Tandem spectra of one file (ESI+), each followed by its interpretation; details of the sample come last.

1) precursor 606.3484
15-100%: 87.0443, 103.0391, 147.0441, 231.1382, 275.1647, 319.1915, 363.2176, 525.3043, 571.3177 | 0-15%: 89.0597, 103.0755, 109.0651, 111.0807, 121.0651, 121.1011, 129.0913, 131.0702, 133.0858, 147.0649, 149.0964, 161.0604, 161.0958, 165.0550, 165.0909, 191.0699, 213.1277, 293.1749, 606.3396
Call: Likely formula C29H48O12 ([M+NH4]+, ion C29H52NO12+). Retention time: 7.9 min.
Fragment ions: 319.1915 C19H27O4+; 293.1749 C17H25O4+; 275.1647 C17H23O3+; 231.1382 C15H19O2+; 213.1277 C15H17O+; 191.0699 C11H11O3+; 165.0909 C10H13O2+; 165.0550 C9H9O3+; 161.0958 C11H13O+; 161.0604 C10H9O2+; 149.0964 C10H13O+; 147.0649 C6H11O4+; 147.0441 C9H7O2+; 133.0858 C6H13O3+; 131.0702 C6H11O3+; 129.0913 C7H13O2+; 121.1011 C9H13+; 121.0651 C8H9O+; 111.0807 C7H11O+; 109.0651 C7H9O+; 103.0755 C5H11O2+; 103.0391 C4H7O3+; 89.0597 C4H9O2+; 87.0443 C4H7O2+

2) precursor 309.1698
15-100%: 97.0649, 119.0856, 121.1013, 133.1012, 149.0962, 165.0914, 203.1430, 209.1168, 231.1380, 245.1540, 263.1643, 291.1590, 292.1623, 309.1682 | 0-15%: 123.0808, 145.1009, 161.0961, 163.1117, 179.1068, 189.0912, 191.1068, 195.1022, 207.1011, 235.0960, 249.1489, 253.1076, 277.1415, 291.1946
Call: Level 3: related to the [M+H-H2O]+ ion of artemisinin, CC1CCC2C(C)C(=O)OC3OC4(C)CCC1C32OO4, with +C2H4O (+44.0262 Da). That gives C17H25O5+. The link is tentative. Retention time: 7.9 min.
Fragment ions: 309.1682 precursor; 291.1590 C17H23O4+ (loss of H2O); 263.1643 C16H23O3+ (loss of CH2O2); 249.1489 C15H21O3+ (loss of C2H4O2); 245.1540 C16H21O2+ (loss of CH2O2 + H2O); 231.1380 C15H19O2+ (loss of C2H6O3); 209.1168 C12H17O3+; 207.1011 C12H15O3+; 203.1430 C14H19O+; 195.1022 C11H15O3+; 191.1068 C12H15O2+; 189.0912 C12H13O2+; 179.1068 C11H15O2+; 165.0914 C10H13O2+; 163.1117 C11H15O+; 161.0961 C11H13O+; 149.0962 C10H13O+; 145.1009 C11H13+; 133.1012 C10H13+; 123.0808 C8H11O+; 121.1013 C9H13+; 119.0856 C9H11+; 97.0649 C6H9O+

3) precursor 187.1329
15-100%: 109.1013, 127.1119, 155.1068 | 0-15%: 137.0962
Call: The ion is C10H19O3+. Retention time: 8.0 min.
Fragment ions: 155.1068 C9H15O2+ (loss of CH4O); 137.0962 C9H13O+ (loss of CH6O2); 127.1119 C8H15O+ (loss of C2H4O2); 109.1013 C8H13+ (loss of C2H6O3)

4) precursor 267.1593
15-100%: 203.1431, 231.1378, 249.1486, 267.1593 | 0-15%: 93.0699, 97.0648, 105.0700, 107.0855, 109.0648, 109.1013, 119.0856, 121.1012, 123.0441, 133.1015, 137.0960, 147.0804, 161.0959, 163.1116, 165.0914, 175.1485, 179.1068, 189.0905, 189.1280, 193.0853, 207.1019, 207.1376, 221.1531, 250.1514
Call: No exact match. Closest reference: parthenolide, C=C1C(=O)OC2C1CCC(C)=CCCC1(C)OC21 ([M+H]+ 249.1485), shifted by +18.0106 (+H2O). That gives C15H23O4+. Suggests water added: a hydrated form, or a less dehydrated ion of the same compound. The link is tentative. Retention time: 8.0 min.
Fragment ions: 267.1593 precursor; 249.1486 C15H21O3+ (loss of H2O); 231.1378 C15H19O2+ (loss of 2 H2O); 221.1531 C14H21O2+ (loss of CH2O2); 207.1376 C13H19O2+ (loss of C2H4O2); 207.1019 C12H15O3+ (loss of C3H8O); 203.1431 C14H19O+ (loss of CH2O2 + H2O); 193.0853 C11H13O3+ (loss of C4H10O); 189.1280 C13H17O+ (loss of C2H6O3); 189.0905 C12H13O2+ (loss of C3H10O2); 179.1068 C11H15O2+ (loss of C4H8O2); 175.1485 C13H19+ (loss of C2H4O4); 165.0914 C10H13O2+; 163.1116 C11H15O+; 161.0959 C11H13O+; 147.0804 C10H11O+; 137.0960 C9H13O+; 133.1015 C10H13+; 121.1012 C9H13+; 119.0856 C9H11+; 109.1013 C8H13+; 109.0648 C7H9O+; 107.0855 C8H11+; 105.0700 C8H9+; 97.0648 C6H9O+; 93.0699 C7H9+

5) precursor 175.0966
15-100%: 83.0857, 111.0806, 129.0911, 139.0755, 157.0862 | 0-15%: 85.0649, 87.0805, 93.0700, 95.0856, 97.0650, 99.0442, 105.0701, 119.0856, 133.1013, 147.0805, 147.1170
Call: The ion is C8H15O4+. Class: Fatty Acyls. Retention time: 8.0 min.
Fragment ions: 157.0862 C8H13O3+ (loss of H2O); 139.0755 C8H11O2+ (loss of 2 H2O); 129.0911 C7H13O2+ (loss of CH2O2); 111.0806 C7H11O+ (loss of CH2O2 + H2O); 95.0856 C7H11+ (loss of CH4O4); 93.0700 C7H9+ (loss of CH6O4); 83.0857 C6H11+ (loss of C2H4O4)

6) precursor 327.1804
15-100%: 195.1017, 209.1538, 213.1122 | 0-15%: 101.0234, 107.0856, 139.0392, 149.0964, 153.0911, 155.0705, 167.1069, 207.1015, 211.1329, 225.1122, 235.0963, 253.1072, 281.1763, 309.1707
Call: Best ion formula, uncertain: C17H27O6+. Retention time: 8.1 min.
Fragment ions: 253.1072 C13H17O5+ (loss of C4H10O); 225.1122 C12H17O4+; 213.1122 C11H17O4+; 211.1329 C12H19O3+; 209.1538 C13H21O2+; 207.1015 C12H15O3+; 195.1017 C11H15O3+; 153.0911 C9H13O2+

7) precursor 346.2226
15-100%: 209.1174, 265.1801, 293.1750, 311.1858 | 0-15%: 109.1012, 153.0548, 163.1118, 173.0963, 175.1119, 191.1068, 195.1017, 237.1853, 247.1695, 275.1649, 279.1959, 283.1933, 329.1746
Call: Likely formula C17H28O6 ([M+NH4]+, ion C17H32NO6+). Retention time: 8.2 min.
Fragment ions: 311.1858 C17H27O5+ (loss of H2O + NH3); 293.1750 C17H25O4+ (loss of 2 H2O + NH3); 265.1801 C16H25O3+ (loss of CH7NO3); 247.1695 C16H23O2+ (loss of CH9NO4); 237.1853 C15H25O2+; 163.1118 C11H15O+

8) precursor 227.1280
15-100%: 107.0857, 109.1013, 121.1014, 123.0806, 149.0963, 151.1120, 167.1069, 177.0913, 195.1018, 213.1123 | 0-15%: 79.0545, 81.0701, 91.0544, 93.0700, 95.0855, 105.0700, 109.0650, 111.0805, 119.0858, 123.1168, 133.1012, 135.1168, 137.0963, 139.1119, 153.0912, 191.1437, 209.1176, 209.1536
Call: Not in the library, but it fragments like Methyl jasmonate (CCC=CCC1C(=O)CCC1CC(=O)OC) offset by +1.9793 = +O -CH2. That gives C12H18O4 ([M+H]+). The scaffold is a hypothesis. Retention time: 8.2 min.
Fragment ions: 209.1176 C12H17O3+ (loss of H2O); 195.1018 C11H15O3+ (loss of CH4O); 177.0913 C11H13O2+ (loss of CH6O2); 167.1069 C10H15O2+ (loss of C2H4O2); 153.0912 C9H13O2+ (loss of C3H6O2); 151.1120 C10H15O+ (loss of C2H4O3); 149.0963 C10H13O+ (loss of C2H6O3); 133.1012 C10H13+ (loss of C2H6O4); 123.1168 C9H15+; 123.0806 C8H11O+; 121.1014 C9H13+; 119.0858 C9H11+; 111.0805 C7H11O+; 109.1013 C8H13+; 109.0650 C7H9O+; 107.0857 C8H11+; 105.0700 C8H9+; 95.0855 C7H11+; 93.0700 C7H9+; 91.0544 C7H7+; 81.0701 C6H9+; 79.0545 C6H7+

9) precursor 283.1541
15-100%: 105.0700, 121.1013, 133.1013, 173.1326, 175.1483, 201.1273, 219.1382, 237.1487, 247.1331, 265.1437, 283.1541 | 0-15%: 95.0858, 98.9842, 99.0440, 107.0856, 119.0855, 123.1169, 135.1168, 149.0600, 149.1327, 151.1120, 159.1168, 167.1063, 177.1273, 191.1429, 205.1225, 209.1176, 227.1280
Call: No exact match. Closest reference: a known compound, CC(C(=O)O)=C1CCC2(C)CCC(=O)C(C)C2C1=O ([M+H]+ 265.1434), shifted by +18.0106 (+H2O). Ion formula C15H23O5+. The scaffold is a hypothesis. Retention time: 8.3 min.
Fragment ions: 283.1541 precursor; 265.1437 C15H21O4+ (loss of H2O); 247.1331 C15H19O3+ (loss of 2 H2O); 237.1487 C14H21O3+ (loss of CH2O2); 219.1382 C14H19O2+ (loss of CH2O2 + H2O); 209.1176 C12H17O3+ (loss of C3H6O2); 205.1225 C13H17O2+ (loss of C2H6O3); 201.1273 C14H17O+ (loss of CH6O4); 191.1429 C13H19O+ (loss of C2H4O4); 177.1273 C12H17O+; 173.1326 C13H17+; 167.1063 C10H15O2+; 159.1168 C12H15+; 151.1120 C10H15O+; 149.1327 C11H17+; 135.1168 C10H15+; 133.1013 C10H13+; 121.1013 C9H13+; 119.0855 C9H11+; 107.0856 C8H11+; 105.0700 C8H9+; 95.0858 C7H11+

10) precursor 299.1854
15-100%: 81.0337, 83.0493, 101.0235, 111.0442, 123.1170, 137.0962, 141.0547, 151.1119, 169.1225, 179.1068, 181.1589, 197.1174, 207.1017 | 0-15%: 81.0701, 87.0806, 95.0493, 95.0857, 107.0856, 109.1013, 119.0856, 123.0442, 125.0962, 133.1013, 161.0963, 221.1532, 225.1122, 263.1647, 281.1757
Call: The ion is C16H27O5+. Retention time: 8.3 min.
Fragment ions: 281.1757 C16H25O4+ (loss of H2O); 263.1647 C16H23O3+ (loss of 2 H2O); 225.1122 C12H17O4+ (loss of C4H10O); 221.1532 C14H21O2+ (loss of C2H6O3); 197.1174 C11H17O3+; 181.1589 C12H21O+; 179.1068 C11H15O2+; 169.1225 C10H17O2+; 161.0963 C11H13O+; 151.1119 C10H15O+; 141.0547 C7H9O3+; 137.0962 C9H13O+; 133.1013 C10H13+; 125.0962 C8H13O+; 123.1170 C9H15+; 123.0442 C7H7O2+; 119.0856 C9H11+; 111.0442 C6H7O2+; 109.1013 C8H13+; 107.0856 C8H11+; 101.0235 C4H5O3+; 83.0493 C5H7O+; 81.0701 C6H9+; 81.0337 C5H5O+

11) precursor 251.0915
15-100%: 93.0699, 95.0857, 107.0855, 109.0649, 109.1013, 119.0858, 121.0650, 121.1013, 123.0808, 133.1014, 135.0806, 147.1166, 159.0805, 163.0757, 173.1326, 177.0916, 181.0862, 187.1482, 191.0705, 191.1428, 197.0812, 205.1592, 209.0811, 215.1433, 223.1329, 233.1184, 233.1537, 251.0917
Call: The ion is C13H15O5+. Retention time: 8.3 min.
Fragment ions: 251.0917 precursor; 209.0811 C11H13O4+ (loss of C2H2O); 197.0812 C10H13O4+ (loss of C3H2O); 191.0705 C11H11O3+ (loss of C2H4O2); 181.0862 C10H13O3+ (loss of C3H2O2); 177.0916 C11H13O2+ (loss of C2H2O3); 163.0757 C10H11O2+ (loss of C3H4O3); 159.0805 C11H11O+ (loss of C2H4O4); 135.0806 C9H11O+; 133.1014 C10H13+; 123.0808 C8H11O+; 121.1013 C9H13+; 121.0650 C8H9O+; 119.0858 C9H11+; 109.0649 C7H9O+; 107.0855 C8H11+; 95.0857 C7H11+; 93.0699 C7H9+

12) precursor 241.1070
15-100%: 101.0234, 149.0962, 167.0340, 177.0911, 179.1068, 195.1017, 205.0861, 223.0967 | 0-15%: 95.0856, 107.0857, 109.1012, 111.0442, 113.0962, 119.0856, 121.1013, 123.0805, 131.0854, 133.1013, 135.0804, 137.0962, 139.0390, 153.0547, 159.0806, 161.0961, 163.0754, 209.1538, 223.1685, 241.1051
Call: Likely formula C12H16O5 ([M+H]+, ion C12H17O5+). Retention time: 8.6 min.
Fragment ions: 241.1051 precursor; 223.0967 C12H15O4+ (loss of H2O); 205.0861 C12H13O3+ (loss of 2 H2O); 195.1017 C11H15O3+ (loss of CH2O2); 179.1068 C11H15O2+ (loss of CH2O3); 177.0911 C11H13O2+ (loss of CH2O2 + H2O); 167.0340 C8H7O4+ (loss of C4H10O); 163.0754 C10H11O2+ (loss of C2H6O3); 161.0961 C11H13O+ (loss of CH4O4); 159.0806 C11H11O+ (loss of CH6O4); 153.0547 C8H9O3+ (loss of C4H8O2); 149.0962 C10H13O+ (loss of C2H4O4); 139.0390 C7H7O3+; 137.0962 C9H13O+; 135.0804 C9H11O+; 133.1013 C10H13+; 131.0854 C10H11+; 123.0805 C8H11O+; 121.1013 C9H13+; 119.0856 C9H11+; 113.0962 C7H13O+; 111.0442 C6H7O2+; 109.1012 C8H13+; 107.0857 C8H11+; 101.0234 C4H5O3+; 95.0856 C7H11+

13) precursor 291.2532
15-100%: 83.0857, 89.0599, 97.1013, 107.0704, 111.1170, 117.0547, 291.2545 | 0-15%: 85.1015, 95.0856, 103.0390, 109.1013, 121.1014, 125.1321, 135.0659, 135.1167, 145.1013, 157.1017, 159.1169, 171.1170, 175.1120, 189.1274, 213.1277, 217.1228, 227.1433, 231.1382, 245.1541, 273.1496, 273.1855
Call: Likely formula C16H34O4 ([M+H]+, ion C16H35O4+). Retention time: 8.7 min.
Fragment ions: 291.2545 precursor; 135.0659 C5H11O4+; 121.1014 C9H13+; 117.0547 C5H9O3+; 111.1170 C8H15+; 107.0704 C4H11O3+; 103.0390 C4H7O3+; 97.1013 C7H13+; 95.0856 C7H11+; 85.1015 C6H13+; 83.0857 C6H11+

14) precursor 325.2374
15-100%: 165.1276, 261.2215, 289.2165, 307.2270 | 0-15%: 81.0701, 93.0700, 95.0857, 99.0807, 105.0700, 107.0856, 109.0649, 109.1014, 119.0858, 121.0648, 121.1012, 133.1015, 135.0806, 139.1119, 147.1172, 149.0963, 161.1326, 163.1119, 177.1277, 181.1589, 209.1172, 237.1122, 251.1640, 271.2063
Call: Likely formula C19H32O4 ([M+H]+, ion C19H33O4+). Retention time: 8.8 min.
Fragment ions: 307.2270 C19H31O3+ (loss of H2O); 289.2165 C19H29O2+ (loss of 2 H2O); 271.2063 C19H27O+ (loss of 3 H2O); 261.2215 C18H29O+ (loss of CH2O2 + H2O); 251.1640 C15H23O3+ (loss of C4H10O); 209.1172 C12H17O3+; 181.1589 C12H21O+; 177.1277 C12H17O+; 165.1276 C11H17O+; 163.1119 C11H15O+; 161.1326 C12H17+; 149.0963 C10H13O+; 147.1172 C11H15+; 139.1119 C9H15O+; 135.0806 C9H11O+; 133.1015 C10H13+; 121.1012 C9H13+; 121.0648 C8H9O+; 119.0858 C9H11+; 109.1014 C8H13+; 109.0649 C7H9O+; 107.0856 C8H11+; 105.0700 C8H9+; 99.0807 C6H11O+; 95.0857 C7H11+; 93.0700 C7H9+; 81.0701 C6H9+

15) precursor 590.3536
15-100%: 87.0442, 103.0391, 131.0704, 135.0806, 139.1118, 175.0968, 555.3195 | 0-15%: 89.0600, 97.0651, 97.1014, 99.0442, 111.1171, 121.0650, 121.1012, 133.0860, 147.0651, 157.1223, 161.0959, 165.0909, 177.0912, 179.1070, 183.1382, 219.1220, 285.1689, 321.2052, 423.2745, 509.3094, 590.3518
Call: Likely formula C29H48O11 ([M+NH4]+, ion C29H52NO11+). Retention time: 8.9 min.
Fragment ions: 590.3518 precursor; 423.2745 C24H39O6+; 285.1689 C15H25O5+; 183.1382 C11H19O2+; 179.1070 C11H15O2+; 177.0912 C11H13O2+; 175.0968 C8H15O4+; 165.0909 C10H13O2+; 161.0959 C11H13O+; 157.1223 C9H17O2+; 147.0651 C6H11O4+; 139.1118 C9H15O+; 135.0806 C9H11O+; 133.0860 C6H13O3+; 131.0704 C6H11O3+; 121.1012 C9H13+; 121.0650 C8H9O+; 111.1171 C8H15+; 103.0391 C4H7O3+; 99.0442 C5H7O2+; 97.1014 C7H13+; 97.0651 C6H9O+; 89.0600 C4H9O2+; 87.0442 C4H7O2+

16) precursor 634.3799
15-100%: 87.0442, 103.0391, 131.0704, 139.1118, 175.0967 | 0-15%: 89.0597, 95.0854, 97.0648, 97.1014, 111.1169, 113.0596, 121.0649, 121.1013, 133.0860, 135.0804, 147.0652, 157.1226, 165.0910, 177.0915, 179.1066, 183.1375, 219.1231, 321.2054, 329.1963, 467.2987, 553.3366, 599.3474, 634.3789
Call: Likely formula C31H52O12 ([M+NH4]+, ion C31H56NO12+). Retention time: 8.9 min.
Fragment ions: 634.3789 precursor; 553.3366 C30H49O9+ (loss of CH7NO3); 329.1963 C17H29O6+; 219.1231 C10H19O5+; 183.1375 C11H19O2+; 179.1066 C11H15O2+; 175.0967 C8H15O4+; 165.0910 C10H13O2+; 157.1226 C9H17O2+; 147.0652 C6H11O4+; 139.1118 C9H15O+; 135.0804 C9H11O+; 133.0860 C6H13O3+; 131.0704 C6H11O3+; 121.1013 C9H13+; 121.0649 C8H9O+; 111.1169 C8H15+; 103.0391 C4H7O3+; 97.1014 C7H13+; 97.0648 C6H9O+; 89.0597 C4H9O2+; 87.0442 C4H7O2+

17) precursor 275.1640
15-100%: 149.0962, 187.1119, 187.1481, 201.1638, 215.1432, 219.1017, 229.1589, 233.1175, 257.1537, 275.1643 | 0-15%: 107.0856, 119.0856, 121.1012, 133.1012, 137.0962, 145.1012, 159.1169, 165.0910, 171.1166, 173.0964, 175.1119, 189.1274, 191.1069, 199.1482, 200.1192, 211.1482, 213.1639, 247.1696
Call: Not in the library, but it fragments like Terrecyclic Acid (C=C1C(=O)CC2C3CCC(C(=O)O)C12CC3(C)C) offset by +26.0157 = +C2H2. That gives C17H22O3 ([M+H]+). The link is tentative. Retention time: 9.0 min.
Fragment ions: 275.1643 precursor; 257.1537 C17H21O2+ (loss of H2O); 247.1696 C16H23O2+ (loss of CO); 229.1589 C16H21O+ (loss of CH2O2); 219.1017 C13H15O3+ (loss of C4H8); 215.1432 C15H19O+ (loss of C2H4O2); 213.1639 C16H21+ (loss of CH2O3); 211.1482 C16H19+ (loss of CH2O2 + H2O); 201.1638 C15H21+ (loss of C2H2O3); 191.1069 C12H15O2+ (loss of C5H8O); 189.1274 C13H17O+ (loss of C4H6O2); 187.1481 C14H19+ (loss of C3H4O3); 187.1119 C13H15O+ (loss of C4H8O2); 175.1119 C12H15O+; 173.0964 C12H13O+; 171.1166 C13H15+; 165.0910 C10H13O2+; 159.1169 C12H15+; 149.0962 C10H13O+; 145.1012 C11H13+; 133.1012 C10H13+; 121.1012 C9H13+; 119.0856 C9H11+; 107.0856 C8H11+

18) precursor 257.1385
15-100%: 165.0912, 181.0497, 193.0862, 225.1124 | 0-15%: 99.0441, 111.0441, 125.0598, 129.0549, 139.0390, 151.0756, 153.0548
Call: Likely formula C13H20O5 ([M+H]+, ion C13H21O5+). Retention time: 9.1 min.
Fragment ions: 225.1124 C12H17O4+ (loss of CH4O); 193.0862 C11H13O3+ (loss of C2H8O2); 165.0912 C10H13O2+ (loss of C3H8O3); 139.0390 C7H7O3+; 125.0598 C7H9O2+; 111.0441 C6H7O2+

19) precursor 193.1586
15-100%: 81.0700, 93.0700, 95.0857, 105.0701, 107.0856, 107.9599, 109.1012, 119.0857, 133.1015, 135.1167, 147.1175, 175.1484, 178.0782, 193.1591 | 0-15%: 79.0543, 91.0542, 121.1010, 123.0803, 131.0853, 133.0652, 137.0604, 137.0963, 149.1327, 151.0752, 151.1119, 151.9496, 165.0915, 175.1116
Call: The ion is C13H21O+. Possibly formed in the source. Retention time: 9.2 min.
Fragment ions: 193.1591 precursor; 175.1484 C13H19+ (loss of H2O); 151.1119 C10H15O+ (loss of C3H6); 149.1327 C11H17+ (loss of C2H4O); 147.1175 C11H15+ (loss of C2H6O); 137.0963 C9H13O+ (loss of C4H8); 135.1167 C10H15+ (loss of C3H6O); 133.1015 C10H13+ (loss of C3H8O); 131.0853 C10H11+ (loss of C3H10O); 123.0803 C8H11O+ (loss of C5H10); 121.1010 C9H13+ (loss of C4H8O); 119.0857 C9H11+ (loss of C4H10O); 109.1012 C8H13+ (loss of C5H8O); 107.0856 C8H11+ (loss of C5H10O); 105.0701 C8H9+ (loss of C5H12O); 95.0857 C7H11+ (loss of C6H10O); 93.0700 C7H9+; 91.0542 C7H7+; 81.0700 C6H9+; 79.0543 C6H7+

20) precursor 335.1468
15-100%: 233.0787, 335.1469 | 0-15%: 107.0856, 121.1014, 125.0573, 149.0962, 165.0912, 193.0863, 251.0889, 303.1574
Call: Likely formula C16H24O6 ([M+Na]+, ion C16H24NaO6+). Retention time: 9.3 min.
Fragment ions: 335.1469 precursor; 233.0787 C11H14NaO4+; 165.0912 C10H13O2+; 107.0856 C8H11+

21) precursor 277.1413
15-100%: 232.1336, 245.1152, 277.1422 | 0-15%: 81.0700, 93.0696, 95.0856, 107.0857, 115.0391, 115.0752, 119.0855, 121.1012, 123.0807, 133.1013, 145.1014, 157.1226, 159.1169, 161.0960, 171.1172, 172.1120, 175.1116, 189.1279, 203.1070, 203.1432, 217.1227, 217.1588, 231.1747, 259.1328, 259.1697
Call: The ion is C14H22NaO4+. This ion alone may not settle the call. Retention time: 9.4 min.
Fragment ions: 277.1422 precursor; 245.1152 C13H18NaO3+ (loss of CH4O); 217.1227 C14H17O2+ (loss of H5NaO2); 203.1432 C14H19O+ (loss of H3NaO3); 203.1070 C13H15O2+ (loss of CH7NaO2); 189.1279 C13H17O+ (loss of CH5NaO3); 175.1116 C12H15O+; 171.1172 C13H15+; 161.0960 C11H13O+; 159.1169 C12H15+; 157.1226 C9H17O2+; 145.1014 C11H13+; 133.1013 C10H13+; 123.0807 C8H11O+; 121.1012 C9H13+; 119.0855 C9H11+; 115.0391 C5H7O3+; 107.0857 C8H11+; 95.0856 C7H11+; 93.0696 C7H9+; 81.0700 C6H9+

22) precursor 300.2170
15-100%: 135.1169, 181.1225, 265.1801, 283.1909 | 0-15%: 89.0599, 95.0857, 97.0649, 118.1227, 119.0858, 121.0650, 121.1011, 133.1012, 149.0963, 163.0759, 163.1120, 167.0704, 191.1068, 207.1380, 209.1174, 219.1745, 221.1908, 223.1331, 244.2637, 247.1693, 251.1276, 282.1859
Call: The ion is C16H30NO4+. Retention time: 9.4 min.
Fragment ions: 283.1909 C16H27O4+ (loss of NH3); 265.1801 C16H25O3+ (loss of H2O + NH3); 247.1693 C16H23O2+ (loss of 2 H2O + NH3); 223.1331 C13H19O3+ (loss of C3H11NO); 181.1225 C11H17O2+; 163.1120 C11H15O+; 149.0963 C10H13O+; 135.1169 C10H15+; 133.1012 C10H13+; 121.1011 C9H13+; 97.0649 C6H9O+

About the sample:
Source given for the study: Ocean Environmental Samples
Mass spectrometer: Q Exactive
Sample metadata: method: Q Exactive LC-MS
Title: 220420 PlumesBlooms EnvMetabOrbi
Keywords: Ocean
